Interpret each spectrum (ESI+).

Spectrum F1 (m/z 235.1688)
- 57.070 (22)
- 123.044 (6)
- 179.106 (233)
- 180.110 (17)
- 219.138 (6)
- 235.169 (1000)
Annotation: C15H22O2, seen as [M+H]+; assigned to 3,5-Ditert-butyl-4-hydroxybenzaldehyde, CC(C)(C)c1cc(C=O)cc(C(C)(C)C)c1O. Elutes at 1109 s.
Structure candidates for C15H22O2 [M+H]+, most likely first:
- 3,5-Ditert-butyl-4-hydroxybenzaldehyde, CC(C)(C)c1cc(C=O)cc(C(C)(C)C)c1O (0.91)
- 3,5-Di-tert-butylsalicylaldehyde, CC(C)(C)c1cc(C=O)c(O)c(C(C)(C)C)c1 (0.05)
- none of these (0.04)
Peaks:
- m/z 235.169 C15H23O2+ precursor
- m/z 179.106 C11H15O2+ from *c1cc(C=O)cc(C(C)(C)C)c1O
- m/z 57.070 C4H9+ from *C(C)(C)C

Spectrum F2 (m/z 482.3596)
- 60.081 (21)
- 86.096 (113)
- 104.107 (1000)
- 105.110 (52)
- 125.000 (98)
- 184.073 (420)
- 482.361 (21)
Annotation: Lipid LPC O-16:0 (C24H52NO6P, [M+H]+), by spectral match. (ether lysophosphatidylcholine). Elutes at 1110 s.
Peaks:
- m/z 482.361 C24H53NO6P+ precursor
- m/z 184.073 C5H15NO4P+
- m/z 125.000 C2H6O4P+
- m/z 104.107 C5H14NO+
- m/z 86.096 C5H12N+
- m/z 60.081 C3H10N+

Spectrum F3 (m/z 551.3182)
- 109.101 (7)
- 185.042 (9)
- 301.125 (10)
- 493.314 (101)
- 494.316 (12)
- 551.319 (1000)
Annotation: Ion C28H48NaO9+, likely [M+Na]+ of C28H48O9; structure open. Elutes at 1130 s.
Structure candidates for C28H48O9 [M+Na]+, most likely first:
- CCCCCCCCc1ccc(OCCOCCOCCOCCOCCOCCOCC(=O)O)cc1 (0.26)
- CC(C)(C)CC(C)(C)c1ccc(OCCOCCOCCOCCOCCOCCOCC(=O)O)cc1 (in silico) (0.14)
- none of these (0.60)
Peaks:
- m/z 551.319 C28H48NaO9+ precursor
- m/z 301.125 C12H22NaO7+
- m/z 185.042 C6H10NaO5+
- m/z 109.101 C8H13+

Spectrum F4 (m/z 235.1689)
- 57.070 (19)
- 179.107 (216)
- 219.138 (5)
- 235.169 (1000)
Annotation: Ion C15H23O2+, likely [M+H]+ of C15H22O2; structure open. Elutes at 1108 s.
Structure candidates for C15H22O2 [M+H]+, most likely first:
- butyl 4-tert-butylbenzoate, CCCCOC(=O)c1ccc(C(C)(C)C)cc1 (0.14)
- CCc1ccc(C(=O)OC(CC)C(C)C)cc1 (0.07)
- none of these (0.79)
Peaks:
- m/z 235.169 C15H23O2+ precursor
- m/z 179.107 C11H15O2+ (loss of C4H8)
- m/z 57.070 C4H9+

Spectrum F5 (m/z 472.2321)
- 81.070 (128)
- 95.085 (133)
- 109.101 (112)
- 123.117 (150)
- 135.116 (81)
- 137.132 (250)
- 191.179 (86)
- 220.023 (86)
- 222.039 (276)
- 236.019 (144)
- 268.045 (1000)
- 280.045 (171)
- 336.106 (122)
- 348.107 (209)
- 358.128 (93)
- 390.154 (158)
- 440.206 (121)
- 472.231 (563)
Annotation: Ion C26H34NO7+, likely [M+H]+ of C26H33NO7; structure open. Elutes at 1098 s.
Peaks:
- m/z 472.231 C26H34NO7+ precursor
- m/z 440.206 C25H30NO6+ (loss of CH4O)
- m/z 390.154 C20H24NO7+ (loss of C6H10)
- m/z 358.128 C19H20NO6+
- m/z 348.107 C17H18NO7+
- m/z 336.106 C16H18NO7+
- m/z 280.045 C12H10NO7+
- m/z 268.045 C11H10NO7+
- m/z 236.019 C10H6NO6+
- m/z 222.039 C10H8NO5+
- m/z 220.023 C10H6NO5+
- m/z 191.179 C14H23+
- m/z 137.132 C10H17+
- m/z 135.116 C10H15+
- m/z 123.117 C9H15+
- m/z 109.101 C8H13+
- m/z 95.085 C7H11+
- m/z 81.070 C6H9+

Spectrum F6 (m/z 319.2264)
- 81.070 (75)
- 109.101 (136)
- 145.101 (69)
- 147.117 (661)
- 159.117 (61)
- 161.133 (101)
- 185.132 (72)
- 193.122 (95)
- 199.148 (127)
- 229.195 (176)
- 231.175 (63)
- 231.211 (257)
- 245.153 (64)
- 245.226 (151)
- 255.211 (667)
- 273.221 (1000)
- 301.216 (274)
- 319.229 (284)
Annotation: Ion C20H31O3+, likely [M+H]+ of C20H30O3; structure open. Elutes at 1091 s.
Structure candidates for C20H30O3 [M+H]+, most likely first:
- Isosteviol, CC12CCC3C(CCC4C(C)(C(=O)O)CCCC34C)(CC1=O)C2 (0.19)
- CC12CCC3C(CCC4C(C)(C(=O)O)CCCC43C)(C1)C(=O)C2 (0.08)
- Steviol, C=C1CC23CCC4C(C)(C(=O)O)CCCC4(C)C2CCC1(O)C3 (0.05)
- none of these (0.68)
Peaks:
- m/z 319.229 C20H31O3+ precursor
- m/z 301.216 C20H29O2+ (loss of H2O)
- m/z 273.221 C19H29O+ (loss of CH2O2)
- m/z 255.211 C19H27+ (loss of CH2O2 + H2O)
- m/z 245.226 C18H29+ (loss of C2H2O3)
- m/z 245.153 C16H21O2+ (loss of C4H10O)
- m/z 231.211 C17H27+ (loss of C3H4O3)
- m/z 229.195 C17H25+ (loss of C3H6O3)
- m/z 199.148 C15H19+
- m/z 193.122 C12H17O2+
- m/z 185.132 C14H17+
- m/z 161.133 C12H17+
- m/z 159.117 C12H15+
- m/z 147.117 C11H15+
- m/z 145.101 C11H13+
- m/z 109.101 C8H13+
- m/z 81.070 C6H9+

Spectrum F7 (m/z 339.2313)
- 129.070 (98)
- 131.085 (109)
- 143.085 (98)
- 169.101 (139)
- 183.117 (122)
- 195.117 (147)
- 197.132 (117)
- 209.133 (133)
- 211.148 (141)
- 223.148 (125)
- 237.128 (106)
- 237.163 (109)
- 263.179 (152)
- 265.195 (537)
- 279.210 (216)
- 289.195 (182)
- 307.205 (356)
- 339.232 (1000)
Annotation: Ion formula C23H31O2+; adduct and structure open. Elutes at 1079 s.
Peaks:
- m/z 339.232 C23H31O2+ precursor
- m/z 307.205 C22H27O+ (loss of CH4O)
- m/z 289.195 C22H25+ (loss of CH6O2)
- m/z 279.210 C21H27+ (loss of C2H4O2)
- m/z 265.195 C20H25+ (loss of C3H6O2)
- m/z 263.179 C20H23+ (loss of C3H8O2)
- m/z 237.163 C18H21+
- m/z 237.128 C17H17O+
- m/z 223.148 C17H19+
- m/z 211.148 C16H19+
- m/z 209.133 C16H17+
- m/z 197.132 C15H17+
- m/z 195.117 C15H15+
- m/z 183.117 C14H15+
- m/z 169.101 C13H13+
- m/z 143.085 C11H11+
- m/z 131.085 C10H11+
- m/z 129.070 C10H9+

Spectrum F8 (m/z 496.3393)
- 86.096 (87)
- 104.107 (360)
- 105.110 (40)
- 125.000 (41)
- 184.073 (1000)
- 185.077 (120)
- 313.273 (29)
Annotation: LPC 16:0, C24H50NO7P, [M+H]+; lysophosphatidylcholine by its class-specific fragments. Elutes at 1093 s.
Peaks:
- m/z 184.073 C5H15NO4P+
- m/z 125.000 C2H6O4P+
- m/z 104.107 C5H14NO+
- m/z 86.096 C5H12N+

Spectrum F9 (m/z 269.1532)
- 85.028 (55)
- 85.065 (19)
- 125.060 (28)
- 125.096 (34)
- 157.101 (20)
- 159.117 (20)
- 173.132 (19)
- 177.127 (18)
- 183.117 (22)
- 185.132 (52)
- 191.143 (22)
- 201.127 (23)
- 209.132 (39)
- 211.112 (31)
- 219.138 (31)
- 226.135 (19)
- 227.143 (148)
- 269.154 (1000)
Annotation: Ion formula C18H21O2+; adduct and structure open. Elutes at 1091 s.
Peaks:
- m/z 269.154 C18H21O2+ precursor
- m/z 227.143 C16H19O+ (loss of C2H2O)
- m/z 226.135 C16H18O+•
- m/z 219.138 C14H19O2+ (loss of C4H2)
- m/z 211.112 C15H15O+ (loss of C3H6O)
- m/z 209.132 C16H17+ (loss of C2H4O2)
- m/z 201.127 C14H17O+ (loss of C4H4O)
- m/z 185.132 C14H17+ (loss of C4H4O2)
- m/z 183.117 C14H15+ (loss of C4H6O2)
- m/z 177.127 C12H17O+ (loss of C6H4O)
- m/z 173.132 C13H17+ (loss of C5H4O2)
- m/z 159.117 C12H15+
- m/z 157.101 C12H13+
- m/z 125.096 C8H13O+
- m/z 125.060 C7H9O2+
- m/z 85.065 C5H9O+
- m/z 85.028 C4H5O2+

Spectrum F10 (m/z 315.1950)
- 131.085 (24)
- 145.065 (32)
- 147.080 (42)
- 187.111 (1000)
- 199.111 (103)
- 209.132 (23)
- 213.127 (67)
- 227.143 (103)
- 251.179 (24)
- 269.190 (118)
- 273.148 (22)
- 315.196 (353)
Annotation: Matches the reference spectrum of 1,4a-dimethyl-9-oxo-7-propan-2-yl-3,4,10,10a-tetrahydro-2H-phenanthrene-1-carboxylic acid. Formula C20H26O3, ion [M+H]+, structure CC(C)c1ccc2c(c1)C(=O)CC1C(C)(C(=O)O)CCCC21C. (Lipids and lipid-like molecules / Prenol lipids). Elutes at 1081 s.
Peaks:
- m/z 315.196 C20H27O3+ precursor
- m/z 273.148 C17H21O3+ (loss of C3H6)
- m/z 269.190 C19H25O+ (loss of CH2O2)
- m/z 251.179 C19H23+ (loss of CH2O2 + H2O)
- m/z 227.143 C16H19O+ (loss of C4H8O2)
- m/z 213.127 C15H17O+
- m/z 209.132 C16H17+
- m/z 199.111 C14H15O+
- m/z 187.111 C13H15O+
- m/z 147.080 C10H11O+
- m/z 145.065 C10H9O+
- m/z 131.085 C10H11+

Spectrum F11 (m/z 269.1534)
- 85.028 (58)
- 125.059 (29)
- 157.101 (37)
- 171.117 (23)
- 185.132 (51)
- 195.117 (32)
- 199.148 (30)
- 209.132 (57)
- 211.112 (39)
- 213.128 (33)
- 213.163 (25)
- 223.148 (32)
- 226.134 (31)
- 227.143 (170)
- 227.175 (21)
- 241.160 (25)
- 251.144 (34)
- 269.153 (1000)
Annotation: Ion formula C18H21O2+; adduct and structure open. Elutes at 1137 s.
Peaks:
- m/z 269.153 C18H21O2+ precursor
- m/z 227.143 C16H19O+ (loss of C2H2O)
- m/z 226.134 C16H18O+•
- m/z 223.148 C17H19+ (loss of CH2O2)
- m/z 213.163 C16H21+ (loss of C2O2)
- m/z 213.128 C15H17O+ (loss of C3H4O)
- m/z 211.112 C15H15O+ (loss of C3H6O)
- m/z 209.132 C16H17+ (loss of C2H4O2)
- m/z 199.148 C15H19+ (loss of C3H2O2)
- m/z 195.117 C15H15+ (loss of C3H6O2)
- m/z 185.132 C14H17+ (loss of C4H4O2)
- m/z 171.117 C13H15+ (loss of C5H6O2)
- m/z 157.101 C12H13+
- m/z 125.059 C7H9O2+
- m/z 85.028 C4H5O2+

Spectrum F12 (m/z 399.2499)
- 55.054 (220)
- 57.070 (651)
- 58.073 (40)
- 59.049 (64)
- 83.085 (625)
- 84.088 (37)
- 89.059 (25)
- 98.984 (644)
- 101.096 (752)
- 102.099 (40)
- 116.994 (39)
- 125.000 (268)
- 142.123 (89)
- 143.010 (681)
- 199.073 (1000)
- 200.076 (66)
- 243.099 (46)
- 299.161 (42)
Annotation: Level 2: Tri(butoxyethyl)phosphate | C18H39O7P | [M+H]+ | CCCCOCCOP(=O)(OCCOCCCC)OCCOCCCC. Compound class: Organic acids and derivatives / Organic phosphoric acids and derivatives. Elutes at 1131 s.
Peaks:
- m/z 299.161 C12H28O6P+
- m/z 243.099 C8H20O6P+
- m/z 199.073 C6H16O5P+
- m/z 143.010 C2H8O5P+
- m/z 125.000 C2H6O4P+
- m/z 101.096 C6H13O+
- m/z 98.984 H4O4P+
- m/z 89.059 C4H9O2+
- m/z 83.085 C6H11+
- m/z 59.049 C3H7O+
- m/z 57.070 C4H9+
- m/z 55.054 C4H7+

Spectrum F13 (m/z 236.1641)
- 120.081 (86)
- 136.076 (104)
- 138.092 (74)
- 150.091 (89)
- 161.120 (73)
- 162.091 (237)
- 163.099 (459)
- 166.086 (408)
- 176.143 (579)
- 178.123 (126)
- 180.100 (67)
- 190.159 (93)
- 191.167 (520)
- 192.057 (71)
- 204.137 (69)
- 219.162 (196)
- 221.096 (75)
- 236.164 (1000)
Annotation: Ion C14H22NO2+, likely [M+H]+ of C14H21NO2; structure open. Elutes at 1136 s.
Peaks:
- m/z 236.164 C14H22NO2+ precursor
- m/z 219.162 C14H21NO+•
- m/z 204.137 C13H18NO+ (loss of CH4O)
- m/z 191.167 C13H21N+•
- m/z 190.159 C13H20N+ (loss of CH2O2)
- m/z 178.123 C11H16NO+ (loss of C3H6O)
- m/z 176.143 C12H18N+ (loss of C2H4O2)
- m/z 166.086 C9H12NO2+ (loss of C5H10)
- m/z 163.099 C10H13NO+•
- m/z 162.091 C10H12NO+ (loss of C4H10O)
- m/z 161.120 C11H15N+•
- m/z 150.091 C9H12NO+ (loss of C5H10O)
- m/z 138.092 C8H12NO+ (loss of C6H10O)
- m/z 136.076 C8H10NO+
- m/z 120.081 C8H10N+

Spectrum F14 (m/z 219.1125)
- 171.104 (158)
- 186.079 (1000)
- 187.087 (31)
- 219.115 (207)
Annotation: Ion formula C12H15N2O2+; adduct and structure open. Elutes at 1106 s.
Structure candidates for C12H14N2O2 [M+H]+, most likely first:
- 2,2,4-trimethyl-8-nitro-1H-quinoline, CC1=CC(C)(C)Nc2c1cccc2[N+](=O)[O-] (0.14)
- none of these (0.86)
Peaks:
- m/z 219.115 C12H15N2O2+ precursor
- m/z 186.079 C11H10N2O+•

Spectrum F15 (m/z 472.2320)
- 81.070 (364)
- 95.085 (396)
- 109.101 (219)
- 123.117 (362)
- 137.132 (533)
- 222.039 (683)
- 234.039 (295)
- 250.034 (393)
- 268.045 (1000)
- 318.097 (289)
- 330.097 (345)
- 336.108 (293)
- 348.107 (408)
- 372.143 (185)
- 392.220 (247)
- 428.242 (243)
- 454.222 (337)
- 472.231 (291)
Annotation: Ion formula C26H34NO7+; adduct and structure open. Elutes at 1114 s.
Peaks:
- m/z 472.231 C26H34NO7+ precursor
- m/z 454.222 C26H32NO6+ (loss of H2O)
- m/z 428.242 C25H34NO5+ (loss of CO2)
- m/z 392.220 C25H30NO3+ (loss of CH4O4)
- m/z 372.143 C20H22NO6+
- m/z 348.107 C17H18NO7+
- m/z 336.108 C16H18NO7+
- m/z 330.097 C17H16NO6+
- m/z 318.097 C16H16NO6+
- m/z 268.045 C11H10NO7+
- m/z 250.034 C11H8NO6+
- m/z 234.039 C11H8NO5+
- m/z 222.039 C10H8NO5+
- m/z 137.132 C10H17+
- m/z 123.117 C9H15+
- m/z 109.101 C8H13+
- m/z 95.085 C7H11+
- m/z 81.070 C6H9+

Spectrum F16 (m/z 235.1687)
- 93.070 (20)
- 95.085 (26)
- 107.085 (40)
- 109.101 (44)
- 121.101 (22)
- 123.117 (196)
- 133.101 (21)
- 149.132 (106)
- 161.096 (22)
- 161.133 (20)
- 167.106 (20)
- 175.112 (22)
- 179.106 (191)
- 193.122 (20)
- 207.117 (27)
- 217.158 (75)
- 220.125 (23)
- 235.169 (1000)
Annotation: Ion formula C15H23O2+; adduct and structure open. Elutes at 1121 s.
Peaks:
- m/z 235.169 C15H23O2+ precursor
- m/z 217.158 C15H21O+ (loss of H2O)
- m/z 193.122 C12H17O2+ (loss of C3H6)
- m/z 179.106 C11H15O2+ (loss of C4H8)
- m/z 175.112 C12H15O+ (loss of C3H8O)
- m/z 167.106 C10H15O2+ (loss of C5H8)
- m/z 161.133 C12H17+ (loss of C3H6O2)
- m/z 161.096 C11H13O+ (loss of C4H10O)
- m/z 149.132 C11H17+ (loss of C4H6O2)
- m/z 133.101 C10H13+
- m/z 123.117 C9H15+
- m/z 121.101 C9H13+
- m/z 109.101 C8H13+
- m/z 107.085 C8H11+
- m/z 95.085 C7H11+
- m/z 93.070 C7H9+

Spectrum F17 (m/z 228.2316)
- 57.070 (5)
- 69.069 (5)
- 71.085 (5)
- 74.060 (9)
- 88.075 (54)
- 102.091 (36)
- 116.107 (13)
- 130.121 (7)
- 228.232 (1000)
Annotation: [M+H]+ of C14H29NO: Tetradecanamide, CCCCCCCCCCCCCC(N)=O, or an isomer much like it. Class: Fatty Acyls. Elutes at 1156 s.
Structure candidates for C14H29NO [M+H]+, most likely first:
- Tetradecanamide, CCCCCCCCCCCCCC(N)=O (0.92)
- none of these (0.08)
Peaks:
- m/z 228.232 C14H30NO+ precursor
- m/z 130.121 C7H16NO+ (loss of C7H14)
- m/z 116.107 C6H14NO+
- m/z 102.091 C5H12NO+
- m/z 88.075 C4H10NO+
- m/z 74.060 C3H8NO+
- m/z 71.085 C5H11+
- m/z 69.069 C5H9+
- m/z 57.070 C4H9+

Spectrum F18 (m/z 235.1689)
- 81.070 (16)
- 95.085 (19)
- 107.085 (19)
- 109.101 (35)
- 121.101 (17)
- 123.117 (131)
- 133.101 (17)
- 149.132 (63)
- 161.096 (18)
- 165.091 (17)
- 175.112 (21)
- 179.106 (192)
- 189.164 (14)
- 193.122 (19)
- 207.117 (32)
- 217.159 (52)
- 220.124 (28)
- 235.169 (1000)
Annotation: Ion C15H23O2+, likely [M+H]+ of C15H22O2; structure open. Elutes at 1119 s.
Structure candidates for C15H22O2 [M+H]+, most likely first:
- Valerenic acid, CC(=CC1CCC(C)C2CCC(C)=C12)C(=O)O (0.46)
- none of these (0.54)
Peaks:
- m/z 235.169 C15H23O2+ precursor
- m/z 217.159 C15H21O+ (loss of H2O)
- m/z 193.122 C12H17O2+ (loss of C3H6)
- m/z 189.164 C14H21+ (loss of CH2O2)
- m/z 179.106 C11H15O2+ (loss of C4H8)
- m/z 175.112 C12H15O+ (loss of C3H8O)
- m/z 165.091 C10H13O2+ (loss of C5H10)
- m/z 161.096 C11H13O+ (loss of C4H10O)
- m/z 149.132 C11H17+ (loss of C4H6O2)
- m/z 133.101 C10H13+
- m/z 123.117 C9H15+
- m/z 121.101 C9H13+
- m/z 109.101 C8H13+
- m/z 107.085 C8H11+
- m/z 95.085 C7H11+
- m/z 81.070 C6H9+

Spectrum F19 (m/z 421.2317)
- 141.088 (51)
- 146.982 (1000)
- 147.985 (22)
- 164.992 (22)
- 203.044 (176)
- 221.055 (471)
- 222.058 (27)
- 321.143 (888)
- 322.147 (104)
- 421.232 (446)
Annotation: Ion C18H39NaO7P+, likely [M+Na]+ of C18H39O7P; structure open. Class: Organic phosphoric acids and derivatives. Elutes at 1132 s.
Structure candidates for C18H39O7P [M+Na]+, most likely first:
- Tri(butoxyethyl)phosphate, CCCCOCCOP(=O)(OCCOCCCC)OCCOCCCC (0.17)
- none of these (0.83)
Peaks:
- m/z 421.232 C18H39NaO7P+ precursor
- m/z 321.143 C12H27NaO6P+
- m/z 221.055 C6H15NaO5P+
- m/z 203.044 C6H13NaO4P+
- m/z 146.982 C2H5NaO4P+
- m/z 141.088 C6H14NaO2+

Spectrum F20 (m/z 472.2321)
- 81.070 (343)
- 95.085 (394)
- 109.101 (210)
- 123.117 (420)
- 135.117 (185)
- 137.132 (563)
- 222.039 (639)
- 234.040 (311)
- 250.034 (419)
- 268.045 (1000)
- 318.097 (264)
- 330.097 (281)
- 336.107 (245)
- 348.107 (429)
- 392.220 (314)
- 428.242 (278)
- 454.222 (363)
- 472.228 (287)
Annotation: Ion C26H34NO7+, likely [M+H]+ of C26H33NO7; structure open. Elutes at 1113 s.
Peaks:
- m/z 472.228 C26H34NO7+ precursor
- m/z 454.222 C26H32NO6+ (loss of H2O)
- m/z 428.242 C25H34NO5+ (loss of CO2)
- m/z 392.220 C25H30NO3+ (loss of CH4O4)
- m/z 348.107 C17H18NO7+
- m/z 336.107 C16H18NO7+
- m/z 330.097 C17H16NO6+
- m/z 318.097 C16H16NO6+
- m/z 268.045 C11H10NO7+
- m/z 250.034 C11H8NO6+
- m/z 234.040 C11H8NO5+
- m/z 222.039 C10H8NO5+
- m/z 137.132 C10H17+
- m/z 135.117 C10H15+
- m/z 123.117 C9H15+
- m/z 109.101 C8H13+
- m/z 95.085 C7H11+
- m/z 81.070 C6H9+

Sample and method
Source given for the study: environmental samples
Instrument: Q Exactive
Preparation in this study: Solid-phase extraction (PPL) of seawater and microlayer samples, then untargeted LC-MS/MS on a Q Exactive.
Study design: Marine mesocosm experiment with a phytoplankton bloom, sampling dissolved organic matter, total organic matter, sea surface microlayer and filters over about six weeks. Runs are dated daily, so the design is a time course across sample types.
Material: dissolved organic matter
Setting: seaspray mesocosm
Extract: solid-phase extraction (PPL)
Title: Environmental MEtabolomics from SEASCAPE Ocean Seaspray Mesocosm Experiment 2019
